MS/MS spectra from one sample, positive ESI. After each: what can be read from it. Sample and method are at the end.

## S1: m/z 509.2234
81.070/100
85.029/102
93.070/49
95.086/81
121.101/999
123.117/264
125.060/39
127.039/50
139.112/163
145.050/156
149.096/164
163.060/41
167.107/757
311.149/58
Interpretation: Ion C22H37O13+, likely [M+H]+ of C22H36O13; structure open. Observed at 233 s.
Peak assignments: 311.149 = C16H23O6+; 167.107 = C10H15O2+; 163.060 = C6H11O5+; 149.096 = C10H13O+; 145.050 = C6H9O4+; 139.112 = C9H15O+; 123.117 = C9H15+; 121.101 = C9H13+; 95.086 = C7H11+; 93.070 = C7H9+; 85.029 = C4H5O2+; 81.070 = C6H9+

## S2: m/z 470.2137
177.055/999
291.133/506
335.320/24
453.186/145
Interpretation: Composition C21H32N3O9+; not identified further. Observed at 203 s.
Structure candidates for C21H28N2O9 [M+NH4]+, most likely first: COc1cc(C=CC(=O)NC2CCCNC2=O)ccc1OC1OC(CO)C(O)C(O)C1O (in silico) (0.13); something else (0.87)
Peak assignments: 453.186 = C21H29N2O9+; 291.133 = C15H19N2O4+; 177.055 = C10H9O3+

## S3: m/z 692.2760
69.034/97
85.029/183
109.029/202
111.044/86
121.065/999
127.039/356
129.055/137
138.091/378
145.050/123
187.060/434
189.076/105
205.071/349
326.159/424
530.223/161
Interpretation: Composition C30H46NO17+; not identified further. Observed at 212 s.
Peak assignments: 530.223 = C24H36NO12+; 326.159 = C16H24NO6+; 205.071 = C8H13O6+; 189.076 = C8H13O5+; 187.060 = C8H11O5+; 145.050 = C6H9O4+; 138.091 = C8H12NO+; 129.055 = C6H9O3+; 121.065 = C8H9O+; 111.044 = C6H7O2+; 109.029 = C6H5O2+; 85.029 = C4H5O2+; 69.034 = C4H5O+

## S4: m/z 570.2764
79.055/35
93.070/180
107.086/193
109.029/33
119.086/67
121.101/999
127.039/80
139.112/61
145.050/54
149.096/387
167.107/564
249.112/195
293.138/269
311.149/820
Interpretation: Ion C24H44NO14+, likely [M+NH4]+ of C24H40O14; structure open. Observed at 245 s.
Peak assignments: 311.149 = C16H23O6+; 293.138 = C16H21O5+; 249.112 = C14H17O4+; 167.107 = C10H15O2+; 149.096 = C10H13O+; 145.050 = C6H9O4+; 139.112 = C9H15O+; 121.101 = C9H13+; 119.086 = C9H11+; 107.086 = C8H11+; 93.070 = C7H9+

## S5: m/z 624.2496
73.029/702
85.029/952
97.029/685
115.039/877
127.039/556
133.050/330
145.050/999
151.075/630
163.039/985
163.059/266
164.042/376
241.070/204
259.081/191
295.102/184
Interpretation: Ion C26H42NO16+, likely [M+NH4]+ of C26H38O16; structure open. Likely class: Organooxygen compounds. Observed at 241 s.
Peak assignments: 295.102 = C11H19O9+; 259.081 = C11H15O7+; 241.070 = C11H13O6+; 163.039 = C9H7O3+; 151.075 = C9H11O2+; 145.050 = C6H9O4+; 133.050 = C5H9O4+; 115.039 = C5H7O3+; 97.029 = C5H5O2+; 85.029 = C4H5O2+; 73.029 = C3H5O2+

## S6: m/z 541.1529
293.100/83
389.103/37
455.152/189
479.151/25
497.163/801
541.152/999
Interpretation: Ion C22H30NaO14+, likely [M+Na]+ of C22H30O14; structure open. Observed at 240 s.
Structure candidates for C22H30O14 [M+Na]+, most likely first: O=C(O)CC(=O)OCC1OC(OCC2OC(OCc3ccccc3)C(O)C(O)C2O)C(O)C(O)C1O (in silico) (0.09); O=C(O)CC(=O)OCC1OC(OC2C(CO)OC(OCc3ccccc3)C(O)C2O)C(O)C(O)C1O (in silico) (0.03); something else (0.88)
Peak assignments: 541.152 = C22H30NaO14+ (precursor); 497.163 = C21H30NaO12+; 455.152 = C19H28NaO11+; 293.100 = C13H18NaO6+

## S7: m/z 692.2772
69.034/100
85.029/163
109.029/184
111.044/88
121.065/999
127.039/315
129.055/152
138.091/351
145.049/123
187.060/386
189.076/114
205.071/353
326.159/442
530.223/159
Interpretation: Ion C30H46NO17+, likely [M+H]+ of C30H45NO17; structure open. Observed at 116 s.
Peak assignments: 530.223 = C24H36NO12+; 326.159 = C16H24NO6+; 205.071 = C8H13O6+; 189.076 = C8H13O5+; 187.060 = C8H11O5+; 145.049 = C6H9O4+; 138.091 = C8H12NO+; 129.055 = C6H9O3+; 121.065 = C8H9O+; 111.044 = C6H7O2+; 109.029 = C6H5O2+; 85.029 = C4H5O2+; 69.034 = C4H5O+

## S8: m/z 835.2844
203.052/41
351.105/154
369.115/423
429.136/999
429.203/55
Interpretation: Composition C34H52NaO22+; not identified further. Observed at 222 s.
Peak assignments: 369.115 = C15H22NaO9+; 351.105 = C15H20NaO8+; 203.052 = C6H12NaO6+

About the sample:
Source: Teucrium scorodonia
Acquired on: Orbitrap Fusion
Setting: botanical garden, adult live plants
Material: leaf
Study: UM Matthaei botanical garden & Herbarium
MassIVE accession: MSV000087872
